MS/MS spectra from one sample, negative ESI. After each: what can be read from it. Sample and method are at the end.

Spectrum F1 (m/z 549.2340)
59.0138 [9.2] C2H3O2-
61.9883 [1.0]
67.0190 [0.8]
71.0138 [1.6] C3H3O2-
72.9933 [0.6]
73.0295 [0.6] C3H5O2-
79.0189 [1.1] C5H3O-
83.0138 [0.9] C4H3O2-
85.0296 [1.3] C4H5O2-
95.0139 [1.5] C5H3O2-
101.0245 [1.7] C4H5O3-
107.0141 [2.5]
108.0218 [0.6]
109.0297 [0.8] C6H5O2-
111.0087 [1.9] C5H3O3-
113.0245 [0.6] C5H5O3-
123.0090 [11.2]
124.0166 [0.6]
125.0247 [10.6] C6H5O3-
127.0037 [0.8] C5H3O4-
136.9884 [0.9]
137.0245 [0.6] C7H5O3-
139.0038 [4.7]
139.0400 [2.0] C7H7O3-
140.0117 [2.7] C6H4O4-•
141.0193 [1.3] C6H5O4-
151.0039 [8.5]
153.0196 [1.4] C7H5O4-
163.0404 [0.6]
167.0347 [0.6] C8H7O4-
168.0065 [2.4] C7H4O5-•
169.0145 [16.0] C7H5O5-
169.0507 [3.1]
193.0509 [0.8]
313.0569 [1.5]
549.2345 [100.0] C28H37O11- precursor
Result: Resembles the [M-H]- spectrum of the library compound (CC1=CC(=O)CC(C)(C)C1CCC(C)OC1OC(COC(=O)c2cc(O)c(O)c(O)c2)C(O)C(O)C1O, m/z 523.2185); the precursor differs by +C2H2. (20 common, 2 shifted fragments) Formula C28H38O11, [M-H]-. Probably C2H2 more (two carbons and a double bond); the site is not known. The link is tentative. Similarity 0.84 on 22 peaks. Energy setting: 27.5.

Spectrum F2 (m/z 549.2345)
59.0138 [21.7] C2H3O2-
61.9882 [16.8]
69.0761 [12.7]
69.0802 [14.1]
85.0293 [4.0] C4H5O2-
116.9284 [4.1]
123.0450 [7.9] C7H7O2-
125.0249 [5.7] C6H5O3-
137.0238 [8.9] C7H5O3-
152.0112 [4.9]
167.0350 [19.3] C8H7O4-
191.0346 [3.7]
268.8382 [3.8]
312.0623 [4.4]
325.1064 [4.2]
327.0872 [8.4] C18H15O6-
329.1392 [7.9] C19H21O5-
341.1046 [5.2] C19H17O6-
342.1107 [16.7] C19H18O6-•
357.1344 [85.0] C20H21O6-
358.1400 [4.6]
372.1580 [27.1] C21H24O6-•
387.1815 [100.0] C22H27O6-
549.2321 [13.2] C28H37O11- precursor
Result: The ion is C28H37O11-. (p = 0.99). Energy setting: 27.5.

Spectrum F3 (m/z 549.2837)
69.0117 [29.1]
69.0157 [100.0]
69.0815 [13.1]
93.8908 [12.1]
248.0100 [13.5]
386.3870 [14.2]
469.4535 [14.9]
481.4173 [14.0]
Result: No confident match or formula. Energy setting: 27.5.

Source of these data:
Organism listed for the study: Callistemon rigidus
Instrument: Q Exactive
Title: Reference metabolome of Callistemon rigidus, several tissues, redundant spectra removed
